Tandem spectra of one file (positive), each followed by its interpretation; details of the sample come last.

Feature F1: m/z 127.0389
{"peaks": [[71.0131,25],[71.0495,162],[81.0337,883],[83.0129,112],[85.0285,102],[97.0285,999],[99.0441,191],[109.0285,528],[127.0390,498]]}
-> Ion formula C6H7O3+; adduct and structure open. May be an in-source fragment. (p = 1.00). Eluted at 8.6 min.
Annotated peaks: 127.0390: precursor; 109.0285: C6H5O2+; 99.0441: C5H7O2+; 97.0285: C5H5O2+; 85.0285: C4H5O2+; 83.0129: C4H3O2+; 81.0337: C5H5O+; 71.0495: C4H7O+

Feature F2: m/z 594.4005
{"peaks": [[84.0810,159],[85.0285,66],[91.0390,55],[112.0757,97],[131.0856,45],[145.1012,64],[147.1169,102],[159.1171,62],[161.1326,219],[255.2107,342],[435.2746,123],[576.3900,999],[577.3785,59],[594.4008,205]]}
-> Likely formula C33H55NO8 ([M+H]+, ion C33H56NO8+). Likely class: Steroids and steroid derivatives. (p = 0.97). Eluted at 8.3 min.
Annotated peaks: 594.4008: precursor; 576.3900: C33H54NO7+; 435.2746: C25H39O6+; 255.2107: C19H27+; 161.1326: C12H17+; 159.1171: C12H15+; 147.1169: C11H15+; 145.1012: C11H13+; 131.0856: C10H11+; 112.0757: C6H10NO+; 91.0390: C3H7O3+; 85.0285: C4H5O2+; 84.0810: C5H10N+
Chance of each structure for C33H55NO8 [M+H]+: CC1CNC2(OC3CC4C5CCC6CC(OC7OC(CO)C(O)C(O)C7O)CCC6(C)C5CCC4(C)C3C2C)C(O)C1 (in silico): 12%; other: 88%

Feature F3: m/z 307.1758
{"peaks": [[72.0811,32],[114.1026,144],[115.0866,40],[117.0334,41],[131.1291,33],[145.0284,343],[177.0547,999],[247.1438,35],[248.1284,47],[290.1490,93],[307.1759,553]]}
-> Level 2: Feruloyl agmatine | C15H22N4O3 | [M+H]+ | c1cc(C=CC(=O)NCCCCN=C(N)N)cc(OC)c1O. Class: Phenylpropanoids and polyketides / Cinnamic acids and derivatives. Eluted at 7.9 min.
Annotated peaks: 307.1759: precursor; 177.0547: C10H9O3+ feruloyl acylium; 145.0284: C9H5O2+; 131.1291: C5H15N4+; 114.1026: C5H12N3+; 72.0811: C4H10N+

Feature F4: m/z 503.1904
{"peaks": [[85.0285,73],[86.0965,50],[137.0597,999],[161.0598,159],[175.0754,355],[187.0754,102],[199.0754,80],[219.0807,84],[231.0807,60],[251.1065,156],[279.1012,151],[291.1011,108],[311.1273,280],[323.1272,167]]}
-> Ion formula C26H31O10+; adduct and structure open. (p = 1.00). Eluted at 8.2 min.
Annotated peaks: 323.1272: C20H19O4+; 311.1273: C19H19O4+; 291.1011: C19H15O3+; 279.1012: C18H15O3+; 251.1065: C17H15O2+; 231.0807: C17H11O+; 219.0807: C16H11O+; 199.0754: C13H11O2+; 187.0754: C12H11O2+; 175.0754: C11H11O2+; 161.0598: C10H9O2+; 137.0597: C8H9O2+; 85.0285: C4H5O2+

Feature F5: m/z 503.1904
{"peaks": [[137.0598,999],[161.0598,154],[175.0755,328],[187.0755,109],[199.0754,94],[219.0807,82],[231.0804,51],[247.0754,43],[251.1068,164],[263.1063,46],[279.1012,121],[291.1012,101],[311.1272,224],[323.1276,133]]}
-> Dehydrodiconiferyl alcohol 4-O-beta-D-glucopyranoside, C26H32O11, [M+H-H2O]+, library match (level 2). SMILES c12cc(C=CCO)cc(OC)c1OC(c1ccc(OC3OC(CO)C(O)C(O)C3O)c(OC)c1)C2CO Stereochemistry is not determined. Compound class: Phenylpropanoids and polyketides > 2-arylbenzofuran flavonoids. Eluted at 8.5 min.
Annotated peaks: 323.1276: C20H19O4+; 311.1272: C19H19O4+; 291.1012: C19H15O3+; 279.1012: C18H15O3+; 263.1063: C18H15O2+; 251.1068: C17H15O2+; 247.0754: C17H11O2+; 231.0804: C17H11O+; 219.0807: C16H11O+; 199.0754: C13H11O2+; 187.0755: C12H11O2+; 175.0755: C11H11O2+; 161.0598: C10H9O2+; 137.0598: C8H9O2+

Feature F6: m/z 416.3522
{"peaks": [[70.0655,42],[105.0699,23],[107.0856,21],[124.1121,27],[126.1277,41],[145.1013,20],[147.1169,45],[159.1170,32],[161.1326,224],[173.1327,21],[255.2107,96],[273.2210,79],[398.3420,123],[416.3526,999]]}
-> [M+H]+ of Tomatidine (C27H45NO2); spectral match. CC1CCC2(NC1)OC1CC3C4CCC5CC(O)CCC5(C)C4CCC3(C)C1C2C. Class: Lipids and lipid-like molecules > Steroids and steroid derivatives. Eluted at 8.5 min.
Annotated peaks: 416.3526: precursor; 398.3420: C27H44NO+; 273.2210: C19H29O+; 255.2107: C19H27+; 173.1327: C13H17+; 161.1326: C12H17+; 159.1170: C12H15+; 147.1169: C11H15+; 145.1013: C11H13+; 126.1277: C8H16N+; 124.1121: C8H14N+; 107.0856: C8H11+; 105.0699: C8H9+; 70.0655: C4H8N+

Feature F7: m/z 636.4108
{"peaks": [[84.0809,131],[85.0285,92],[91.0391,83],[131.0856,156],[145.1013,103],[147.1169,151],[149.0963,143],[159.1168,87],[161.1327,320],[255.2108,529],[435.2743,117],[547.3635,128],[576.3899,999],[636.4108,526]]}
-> Ion formula C35H58NO9+; adduct and structure open. Likely class: Steroids and steroid derivatives. (p = 0.98). Eluted at 8.4 min.
Annotated peaks: 636.4108: precursor; 576.3899: C33H54NO7+; 547.3635: C32H51O7+; 435.2743: C25H39O6+; 255.2108: C19H27+; 161.1327: C12H17+; 159.1168: C12H15+; 149.0963: C10H13O+; 147.1169: C11H15+; 145.1013: C11H13+; 131.0856: C10H11+; 91.0391: C3H7O3+; 85.0285: C4H5O2+; 84.0809: C5H10N+

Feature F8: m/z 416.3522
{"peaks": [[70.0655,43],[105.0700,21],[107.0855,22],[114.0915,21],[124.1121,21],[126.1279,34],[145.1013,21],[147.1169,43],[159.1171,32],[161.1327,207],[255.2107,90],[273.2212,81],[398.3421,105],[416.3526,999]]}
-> Neutral formula C27H45NO2 ([M+H]+); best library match Tomatidine, SMILES CC1CCC2(NC1)OC1CC3C4CCC5CC(O)CCC5(C)C4CCC3(C)C1C2C. (Lipids and lipid-like molecules / Steroids and steroid derivatives). Eluted at 8.3 min.
Annotated peaks: 416.3526: precursor; 398.3421: C27H44NO+; 273.2212: C19H29O+; 255.2107: C19H27+; 161.1327: C12H17+; 159.1171: C12H15+; 147.1169: C11H15+; 145.1013: C11H13+; 126.1279: C8H16N+; 124.1121: C8H14N+; 114.0915: C6H12NO+; 107.0855: C8H11+; 105.0700: C8H9+; 70.0655: C4H8N+

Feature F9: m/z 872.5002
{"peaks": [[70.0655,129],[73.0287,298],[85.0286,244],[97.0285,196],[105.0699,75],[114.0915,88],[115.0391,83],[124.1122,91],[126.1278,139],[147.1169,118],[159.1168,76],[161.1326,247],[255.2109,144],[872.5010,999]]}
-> Likely formula C44H73NO16 ([M+H]+, ion C44H74NO16+). Likely class: Steroids and steroid derivatives. (p = 0.99). Eluted at 8.6 min.
Annotated peaks: 872.5010: precursor; 255.2109: C19H27+; 161.1326: C12H17+; 159.1168: C12H15+; 147.1169: C11H15+; 126.1278: C8H16N+; 124.1122: C8H14N+; 115.0391: C5H7O3+; 114.0915: C6H12NO+; 105.0699: C8H9+; 97.0285: C5H5O2+; 85.0286: C4H5O2+; 73.0287: C3H5O2+; 70.0655: C4H8N+
Chance of each structure for C44H73NO16 [M+H]+: CC1CCC2(NC1)OC1CC3C4CCC5CC(OC6OC(CO)C(OC7OC(CO)C(O)C(OC8OCC(O)C(O)C8O)C7O)C(O)C6O)CCC5(C)C4CCC3(C)C1C2C: 9%; CC1CCC2(NC1)OC1CC3C4CCC5CC(OC6OC(CO)C(OC7OC(CO)C(O)C(O)C7OC7OCC(O)C(O)C7O)C(O)C6O)CCC5(C)C4CCC3(C)C1C2C: 5%; CC1CCC2(NC1)OC1CC3C4CCC5CC(OC6OC(CO)C(O)C(OC7OCC(O)C(O)C7O)C6OC6OC(CO)C(O)C(O)C6O)CCC5(C)C4CCC3(C)C1C2C (in silico): 3%; other: 83%

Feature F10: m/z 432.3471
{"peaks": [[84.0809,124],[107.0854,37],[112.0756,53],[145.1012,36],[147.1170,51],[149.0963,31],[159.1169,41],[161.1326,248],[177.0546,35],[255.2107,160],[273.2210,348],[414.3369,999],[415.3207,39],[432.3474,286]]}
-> Likely formula C27H45NO3 ([M+H]+, ion C27H46NO3+). Likely class: Steroids and steroid derivatives. (p = 0.98). Eluted at 8.3 min.
Annotated peaks: 432.3474: precursor; 414.3369: C27H44NO2+; 273.2210: C19H29O+; 255.2107: C19H27+; 161.1326: C12H17+; 159.1169: C12H15+; 147.1170: C11H15+; 112.0756: C6H10NO+; 84.0809: C5H10N+
Chance of each structure for C27H45NO3 [M+H]+: CC1CNC2(OC3CC4C5CCC6CC(O)CCC6(C)C5CCC4(C)C3C2C)C(O)C1: 10%; other: 90%

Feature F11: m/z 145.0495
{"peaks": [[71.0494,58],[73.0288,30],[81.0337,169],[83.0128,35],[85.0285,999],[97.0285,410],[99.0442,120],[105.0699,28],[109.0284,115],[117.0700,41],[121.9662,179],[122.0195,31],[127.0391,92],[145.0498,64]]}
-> Ion formula C6H9O4+; adduct and structure open. May be an in-source fragment. (p = 1.00). Eluted at 8.6 min.
Annotated peaks: 145.0498: precursor; 127.0391: C6H7O3+; 109.0284: C6H5O2+; 99.0442: C5H7O2+; 97.0285: C5H5O2+; 85.0285: C4H5O2+; 81.0337: C5H5O+; 71.0494: C4H7O+

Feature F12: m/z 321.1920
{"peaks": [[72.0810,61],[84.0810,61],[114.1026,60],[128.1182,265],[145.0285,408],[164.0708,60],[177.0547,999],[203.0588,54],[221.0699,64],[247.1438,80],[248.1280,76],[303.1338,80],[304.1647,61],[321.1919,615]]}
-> Likely formula C16H24N4O3 ([M+H]+, ion C16H25N4O3+). Likely class: Cinnamic acids and derivatives. (p = 0.94). Eluted at 7.8 min.
Annotated peaks: 321.1919: precursor; 304.1647: C16H22N3O3+; 248.1280: C14H18NO3+; 247.1438: C14H19N2O2+; 177.0547: C10H9O3+; 164.0708: C9H10NO2+; 145.0285: C9H5O2+; 128.1182: C6H14N3+; 114.1026: C5H12N3+; 84.0810: C5H10N+; 72.0810: C4H10N+
Chance of each structure for C16H24N4O3 [M+H]+: CN=C(N)NCCCCNC(=O)C=Cc1ccc(O)c(OC)c1 (in silico): 20%; other: 80%

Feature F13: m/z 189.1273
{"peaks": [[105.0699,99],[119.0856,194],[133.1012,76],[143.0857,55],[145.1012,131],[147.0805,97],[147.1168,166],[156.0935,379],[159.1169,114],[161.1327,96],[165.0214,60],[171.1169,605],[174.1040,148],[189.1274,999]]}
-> Ion formula C13H17O+; adduct and structure open. (p = 1.00). Eluted at 8.2 min.
Annotated peaks: 189.1274: precursor; 174.1040: C12H14O+•; 171.1169: C13H15+; 161.1327: C12H17+; 159.1169: C12H15+; 156.0935: C12H12+•; 147.1168: C11H15+; 147.0805: C10H11O+; 145.1012: C11H13+; 143.0857: C11H11+; 133.1012: C10H13+; 119.0856: C9H11+; 105.0699: C8H9+

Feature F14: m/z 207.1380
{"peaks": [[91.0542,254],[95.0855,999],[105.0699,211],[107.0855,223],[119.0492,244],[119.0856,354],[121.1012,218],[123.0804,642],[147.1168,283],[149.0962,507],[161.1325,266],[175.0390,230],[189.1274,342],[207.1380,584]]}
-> Ion formula C13H19O2+; adduct and structure open. (p = 1.00). Eluted at 8.2 min.
Annotated peaks: 207.1380: precursor; 189.1274: C13H17O+; 161.1325: C12H17+; 149.0962: C10H13O+; 147.1168: C11H15+; 123.0804: C8H11O+; 121.1012: C9H13+; 119.0856: C9H11+; 119.0492: C8H7O+; 107.0855: C8H11+; 105.0699: C8H9+; 95.0855: C7H11+; 91.0542: C7H7+
Chance of each structure for C13H18O2 [M+H]+: 4-Oxo-b-ionone, CC(=O)C=CC1=C(C)C(=O)CCC1(C)C: 8%; 3,5,5-trimethyl-4-[(E)-3-oxobut-1-enyl]cyclohex-2-en-1-one, CC(=O)C=CC1C(C)=CC(=O)CC1(C)C: 5%; other: 87%

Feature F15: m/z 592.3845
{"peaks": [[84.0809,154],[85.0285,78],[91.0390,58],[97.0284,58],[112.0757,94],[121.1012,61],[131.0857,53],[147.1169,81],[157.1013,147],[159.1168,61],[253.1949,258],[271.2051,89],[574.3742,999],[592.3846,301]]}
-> Likely formula C33H53NO8 ([M+H]+, ion C33H54NO8+). Likely class: Steroids and steroid derivatives. (p = 0.99). Eluted at 8.3 min.
Annotated peaks: 592.3846: precursor; 574.3742: C33H52NO7+; 271.2051: C19H27O+; 253.1949: C19H25+; 159.1168: C12H15+; 157.1013: C12H13+; 147.1169: C11H15+; 131.0857: C10H11+; 121.1012: C9H13+; 112.0757: C6H10NO+; 97.0284: C5H5O2+; 91.0390: C3H7O3+; 85.0285: C4H5O2+; 84.0809: C5H10N+
Chance of each structure for C33H53NO8 [M+H]+: CC1CNC2(OC3CC4C5CC=C6CC(OC7OC(CO)C(O)C(O)C7O)CCC6(C)C5CCC4(C)C3C2C)C(O)C1 (in silico): 15%; other: 85%

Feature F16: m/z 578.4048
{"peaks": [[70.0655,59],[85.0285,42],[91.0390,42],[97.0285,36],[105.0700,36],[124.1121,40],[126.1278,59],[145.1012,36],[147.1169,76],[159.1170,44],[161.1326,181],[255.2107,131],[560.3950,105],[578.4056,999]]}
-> Ion formula C33H56NO7+; adduct and structure open. Likely class: Steroids and steroid derivatives. (p = 1.00). Eluted at 8.5 min.
Annotated peaks: 578.4056: precursor; 560.3950: C33H54NO6+; 255.2107: C19H27+; 161.1326: C12H17+; 159.1170: C12H15+; 147.1169: C11H15+; 145.1012: C11H13+; 126.1278: C8H16N+; 124.1121: C8H14N+; 105.0700: C8H9+; 97.0285: C5H5O2+; 91.0390: C3H7O3+; 85.0285: C4H5O2+; 70.0655: C4H8N+

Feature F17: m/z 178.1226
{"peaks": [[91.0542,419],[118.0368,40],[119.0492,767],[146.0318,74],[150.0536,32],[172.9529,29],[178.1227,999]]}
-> Ion formula C11H16NO+; adduct and structure open. (p = 1.00). Eluted at 7.9 min.
Annotated peaks: 178.1227: precursor; 119.0492: C8H7O+; 91.0542: C7H7+
Chance of each structure for C11H16NO [M]+: [(E)-2-(4-hydroxyphenyl)ethenyl]-trimethylazanium, C[N+](C)(C)C=Cc1ccc(O)cc1: 12%; trimethyl(phenacyl)azanium, C[N+](C)(C)CC(=O)c1ccccc1: 10%; trimethyl-(4-methylbenzoyl)azanium, Cc1ccc(C(=O)[N+](C)(C)C)cc1: 6%; (2-formylphenyl)methyl-trimethylazanium, C[N+](C)(C)Cc1ccccc1C=O: 5%; other: 67%

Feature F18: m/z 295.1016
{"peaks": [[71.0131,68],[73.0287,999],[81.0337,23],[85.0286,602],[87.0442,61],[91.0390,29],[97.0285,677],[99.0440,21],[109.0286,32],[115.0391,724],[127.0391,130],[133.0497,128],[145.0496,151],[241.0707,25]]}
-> Ion formula C11H19O9+; adduct and structure open. (p = 1.00). Eluted at 8.5 min.
Annotated peaks: 145.0496: C6H9O4+; 133.0497: C5H9O4+; 127.0391: C6H7O3+; 115.0391: C5H7O3+; 97.0285: C5H5O2+; 87.0442: C4H7O2+; 85.0286: C4H5O2+; 73.0287: C3H5O2+; 71.0131: C3H3O2+

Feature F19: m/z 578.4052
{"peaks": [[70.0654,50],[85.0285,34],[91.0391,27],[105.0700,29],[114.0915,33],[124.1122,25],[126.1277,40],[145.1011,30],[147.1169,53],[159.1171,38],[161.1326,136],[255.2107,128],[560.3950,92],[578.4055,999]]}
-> Ion formula C33H56NO7+; adduct and structure open. Likely class: Steroids and steroid derivatives. (p = 1.00). Eluted at 8.3 min.
Annotated peaks: 578.4055: precursor; 560.3950: C33H54NO6+; 255.2107: C19H27+; 161.1326: C12H17+; 159.1171: C12H15+; 147.1169: C11H15+; 145.1011: C11H13+; 126.1277: C8H16N+; 124.1122: C8H14N+; 114.0915: C6H12NO+; 105.0700: C8H9+; 91.0391: C3H7O3+; 85.0285: C4H5O2+; 70.0654: C4H8N+

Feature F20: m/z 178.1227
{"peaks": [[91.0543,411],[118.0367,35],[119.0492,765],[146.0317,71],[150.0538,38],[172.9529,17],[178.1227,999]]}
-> Ion formula C11H16NO+; adduct and structure open. (p = 1.00). Eluted at 8.4 min.
Annotated peaks: 178.1227: precursor; 119.0492: C8H7O+; 91.0543: C7H7+
Chance of each structure for C11H16NO [M]+: [(E)-2-(4-hydroxyphenyl)ethenyl]-trimethylazanium, C[N+](C)(C)C=Cc1ccc(O)cc1: 12%; trimethyl(phenacyl)azanium, C[N+](C)(C)CC(=O)c1ccccc1: 10%; trimethyl-(4-methylbenzoyl)azanium, Cc1ccc(C(=O)[N+](C)(C)C)cc1: 6%; (2-formylphenyl)methyl-trimethylazanium, C[N+](C)(C)Cc1ccccc1C=O: 5%; other: 67%

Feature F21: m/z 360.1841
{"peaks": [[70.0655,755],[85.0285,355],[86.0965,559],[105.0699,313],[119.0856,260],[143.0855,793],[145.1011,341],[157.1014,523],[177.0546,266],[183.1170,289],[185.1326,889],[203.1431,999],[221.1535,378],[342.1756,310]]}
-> Tentative composition C17H30NO5S+. (p = 0.59). Eluted at 8.0 min.
Annotated peaks: 221.1535: C14H21O2+; 203.1431: C14H19O+; 185.1326: C14H17+; 183.1170: C14H15+; 177.0546: C10H9O3+; 157.1014: C12H13+; 145.1011: C11H13+; 143.0855: C11H11+; 119.0856: C9H11+; 105.0699: C8H9+; 86.0965: C5H12N+; 85.0285: C4H5O2+; 70.0655: C4H8N+

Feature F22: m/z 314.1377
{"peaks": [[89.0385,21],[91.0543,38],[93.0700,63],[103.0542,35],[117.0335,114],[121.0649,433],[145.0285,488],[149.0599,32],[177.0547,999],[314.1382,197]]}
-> Putatively feruloyltyramine (C18H19NO4, [M+H]+): COc1cc(C=CC(=O)NCCc2ccc(O)cc2)ccc1O. Compound class: Phenols. Eluted at 8.5 min.
Annotated peaks: 314.1382: precursor; 177.0547: C10H9O3+ feruloyl acylium; 149.0599: C9H9O2+; 145.0285: C9H5O2+; 121.0649: C8H9O+; 117.0335: C8H5O+; 103.0542: C8H7+; 93.0700: C7H9+; 91.0543: C7H7+ benzyl/tropylium

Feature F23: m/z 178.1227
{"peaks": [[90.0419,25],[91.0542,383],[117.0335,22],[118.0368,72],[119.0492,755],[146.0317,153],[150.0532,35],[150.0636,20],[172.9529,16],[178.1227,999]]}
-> Ion formula C11H16NO+; adduct and structure open. (p = 1.00). Eluted at 8.1 min.
Annotated peaks: 178.1227: precursor; 119.0492: C8H7O+; 91.0542: C7H7+
Chance of each structure for C11H16NO [M]+: [(E)-2-(4-hydroxyphenyl)ethenyl]-trimethylazanium, C[N+](C)(C)C=Cc1ccc(O)cc1: 12%; trimethyl(phenacyl)azanium, C[N+](C)(C)CC(=O)c1ccccc1: 10%; trimethyl-(4-methylbenzoyl)azanium, Cc1ccc(C(=O)[N+](C)(C)C)cc1: 6%; (2-formylphenyl)methyl-trimethylazanium, C[N+](C)(C)Cc1ccccc1C=O: 5%; other: 67%

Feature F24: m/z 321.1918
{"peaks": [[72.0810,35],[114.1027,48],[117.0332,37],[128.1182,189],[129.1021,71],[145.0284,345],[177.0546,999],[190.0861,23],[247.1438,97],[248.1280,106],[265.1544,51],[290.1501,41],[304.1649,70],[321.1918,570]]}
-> Level 3: related to the [M+H]+ ion of Feruloyl agmatine, COc1cc(C=CC(=O)NCCCCN=C(N)N)ccc1O, with +CH2 (+14.0157 Da). 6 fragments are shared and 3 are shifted. Likely C16H24N4O3, observed as [M+H]+. Treat the relationship as a lead only. Eluted at 7.9 min.
Annotated peaks: 321.1918: precursor; 304.1649: C16H22N3O3+; 290.1501: C15H20N3O3+; 248.1280: C14H18NO3+; 247.1438: C14H19N2O2+; 177.0546: C10H9O3+; 145.0284: C9H5O2+; 129.1021: C6H13N2O+; 128.1182: C6H14N3+; 117.0332: C8H5O+; 114.1027: C5H12N3+

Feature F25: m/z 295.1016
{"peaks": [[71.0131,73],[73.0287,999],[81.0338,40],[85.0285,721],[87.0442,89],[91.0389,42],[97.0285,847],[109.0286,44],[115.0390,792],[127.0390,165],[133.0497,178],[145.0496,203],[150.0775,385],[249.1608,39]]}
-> Tentative composition C11H19O9+. (p = 0.90). Eluted at 8.3 min.
Annotated peaks: 145.0496: C6H9O4+; 133.0497: C5H9O4+; 127.0390: C6H7O3+; 115.0390: C5H7O3+; 109.0286: C6H5O2+; 97.0285: C5H5O2+; 91.0389: C3H7O3+; 87.0442: C4H7O2+; 85.0285: C4H5O2+; 73.0287: C3H5O2+; 71.0131: C3H3O2+
Chance of each structure for C11H20O10 [M+H-H2O]+: Vicianose, OC1COC(OCC2OC(O)C(O)C(O)C2O)C(O)C1O: 29%; other: 71%

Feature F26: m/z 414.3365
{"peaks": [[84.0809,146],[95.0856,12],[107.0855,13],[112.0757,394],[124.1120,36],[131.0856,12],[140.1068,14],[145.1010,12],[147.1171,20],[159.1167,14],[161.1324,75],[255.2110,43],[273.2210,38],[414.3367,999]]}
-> Ion formula C27H44NO2+; adduct and structure open. (p = 1.00). Eluted at 8.3 min.
Annotated peaks: 414.3367: precursor; 273.2210: C19H29O+; 255.2110: C19H27+; 161.1324: C12H17+; 147.1171: C11H15+; 124.1120: C8H14N+; 112.0757: C6H10NO+; 84.0809: C5H10N+

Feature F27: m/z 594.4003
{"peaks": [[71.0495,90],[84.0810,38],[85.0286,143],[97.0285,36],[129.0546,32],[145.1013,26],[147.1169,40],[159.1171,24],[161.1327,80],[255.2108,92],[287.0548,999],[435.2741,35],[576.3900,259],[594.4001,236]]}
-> Ion formula C33H56NO8+; adduct and structure open. Likely class: Steroids and steroid derivatives. (p = 0.91). Eluted at 8.5 min.
Annotated peaks: 594.4001: precursor; 576.3900: C33H54NO7+; 287.0548: C15H11O6+; 255.2108: C19H27+; 161.1327: C12H17+; 147.1169: C11H15+; 85.0286: C4H5O2+; 71.0495: C4H7O+

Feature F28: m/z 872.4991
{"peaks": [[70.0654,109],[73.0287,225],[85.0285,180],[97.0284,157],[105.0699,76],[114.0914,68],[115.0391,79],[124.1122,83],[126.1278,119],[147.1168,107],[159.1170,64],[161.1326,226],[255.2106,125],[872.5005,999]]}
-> Likely formula C44H73NO16 ([M+H]+, ion C44H74NO16+). Likely class: Steroids and steroid derivatives. (p = 0.99). Eluted at 8.6 min.
Annotated peaks: 872.5005: precursor; 255.2106: C19H27+; 161.1326: C12H17+; 159.1170: C12H15+; 147.1168: C11H15+; 126.1278: C8H16N+; 124.1122: C8H14N+; 115.0391: C5H7O3+; 114.0914: C6H12NO+; 105.0699: C8H9+; 97.0284: C5H5O2+; 85.0285: C4H5O2+; 73.0287: C3H5O2+; 70.0654: C4H8N+
Chance of each structure for C44H73NO16 [M+H]+: CC1CCC2(NC1)OC1CC3C4CCC5CC(OC6OC(CO)C(OC7OC(CO)C(O)C(OC8OCC(O)C(O)C8O)C7O)C(O)C6O)CCC5(C)C4CCC3(C)C1C2C: 9%; CC1CCC2(NC1)OC1CC3C4CCC5CC(OC6OC(CO)C(OC7OC(CO)C(O)C(O)C7OC7OCC(O)C(O)C7O)C(O)C6O)CCC5(C)C4CCC3(C)C1C2C: 5%; CC1CCC2(NC1)OC1CC3C4CCC5CC(OC6OC(CO)C(O)C(OC7OCC(O)C(O)C7O)C6OC6OC(CO)C(O)C(O)C6O)CCC5(C)C4CCC3(C)C1C2C (in silico): 3%; other: 83%

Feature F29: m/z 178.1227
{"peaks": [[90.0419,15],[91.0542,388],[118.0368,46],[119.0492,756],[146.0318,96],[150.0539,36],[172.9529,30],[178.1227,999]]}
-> Ion formula C11H16NO+; adduct and structure open. (p = 1.00). Eluted at 7.8 min.
Annotated peaks: 178.1227: precursor; 119.0492: C8H7O+; 91.0542: C7H7+
Chance of each structure for C11H16NO [M]+: [(E)-2-(4-hydroxyphenyl)ethenyl]-trimethylazanium, C[N+](C)(C)C=Cc1ccc(O)cc1: 12%; trimethyl(phenacyl)azanium, C[N+](C)(C)CC(=O)c1ccccc1: 10%; trimethyl-(4-methylbenzoyl)azanium, Cc1ccc(C(=O)[N+](C)(C)C)cc1: 6%; (2-formylphenyl)methyl-trimethylazanium, C[N+](C)(C)Cc1ccccc1C=O: 5%; other: 67%

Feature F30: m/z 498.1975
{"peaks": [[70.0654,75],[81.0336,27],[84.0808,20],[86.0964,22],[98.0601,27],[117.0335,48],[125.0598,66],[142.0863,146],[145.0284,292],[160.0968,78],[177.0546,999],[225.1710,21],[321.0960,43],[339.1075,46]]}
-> Ion formula C23H32NO11+; adduct and structure open. Likely class: Cinnamic acids and derivatives. (p = 0.95). Eluted at 7.8 min.
Annotated peaks: 339.1075: C16H19O8+; 321.0960: C16H17O7+; 177.0546: C10H9O3+; 160.0968: C7H14NO3+; 145.0284: C9H5O2+; 142.0863: C7H12NO2+; 125.0598: C7H9O2+; 117.0335: C8H5O+; 70.0654: C4H8N+

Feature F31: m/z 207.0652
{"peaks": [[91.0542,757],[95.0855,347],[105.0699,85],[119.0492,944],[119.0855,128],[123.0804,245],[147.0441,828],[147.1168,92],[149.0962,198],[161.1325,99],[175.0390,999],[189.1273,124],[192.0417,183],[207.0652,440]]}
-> Ion formula C11H11O4+; adduct and structure open. Likely class: Cinnamic acids and derivatives. May be an in-source fragment. (p = 1.00). Eluted at 8.3 min.
Annotated peaks: 207.0652: precursor; 192.0417: C10H8O4+•; 175.0390: C10H7O3+; 147.0441: C9H7O2+; 123.0804: C8H11O+; 119.0855: C9H11+; 119.0492: C8H7O+; 105.0699: C8H9+; 91.0542: C7H7+

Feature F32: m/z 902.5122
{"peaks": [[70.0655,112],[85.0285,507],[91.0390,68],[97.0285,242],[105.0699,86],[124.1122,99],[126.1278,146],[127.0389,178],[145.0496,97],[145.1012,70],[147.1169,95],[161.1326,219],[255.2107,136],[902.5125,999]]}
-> Likely formula C45H75NO17 ([M+H]+, ion C45H76NO17+). Likely class: Steroids and steroid derivatives. (p = 0.99). Eluted at 8.6 min.
Annotated peaks: 902.5125: precursor; 255.2107: C19H27+; 161.1326: C12H17+; 147.1169: C11H15+; 145.1012: C11H13+; 145.0496: C6H9O4+; 127.0389: C6H7O3+; 126.1278: C8H16N+; 124.1122: C8H14N+; 105.0699: C8H9+; 97.0285: C5H5O2+; 91.0390: C3H7O3+; 85.0285: C4H5O2+; 70.0655: C4H8N+
Chance of each structure for C45H75NO17 [M+H]+: CC1CCC2(NC1)OC1CC3C4CCC5CC(OC6OC(CO)C(OC7OC(CO)C(O)C(O)C7OC7OC(CO)C(O)C(O)C7O)C(O)C6O)CCC5(C)C4CCC3(C)C1C2C: 27%; CC1CCC2(NC1)OC1CC3C4CCC5CC(OC6OC(CO)C(O)C(OC7OC(CO)C(O)C(O)C7O)C6OC6OC(CO)C(O)C(O)C6O)CCC5(C)C4CCC3(C)C1C2C (in silico): 5%; other: 68%

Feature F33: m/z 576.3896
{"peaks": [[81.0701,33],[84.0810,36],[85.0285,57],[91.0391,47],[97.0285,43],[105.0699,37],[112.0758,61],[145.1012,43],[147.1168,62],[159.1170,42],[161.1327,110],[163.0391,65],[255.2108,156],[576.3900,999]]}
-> Ion formula C33H54NO7+; adduct and structure open. Likely class: Steroids and steroid derivatives. (p = 0.98). Eluted at 8.4 min.
Annotated peaks: 576.3900: precursor; 255.2108: C19H27+; 163.0391: C9H7O3+; 161.1327: C12H17+; 159.1170: C12H15+; 147.1168: C11H15+; 145.1012: C11H13+; 112.0758: C6H10NO+; 105.0699: C8H9+; 97.0285: C5H5O2+; 91.0391: C3H7O3+; 85.0285: C4H5O2+; 84.0810: C5H10N+; 81.0701: C6H9+

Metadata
Species: Solanum lycopersicum
Acquired on: Q Exactive
Study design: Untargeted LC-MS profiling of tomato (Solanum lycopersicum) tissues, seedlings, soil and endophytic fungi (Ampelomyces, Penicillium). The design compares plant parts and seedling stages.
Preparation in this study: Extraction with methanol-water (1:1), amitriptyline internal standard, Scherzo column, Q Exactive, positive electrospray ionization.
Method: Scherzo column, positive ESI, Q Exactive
Extract: methanol-water (1:1)
Material: Stem
Dataset: Tomato Endophyte Positive Mode
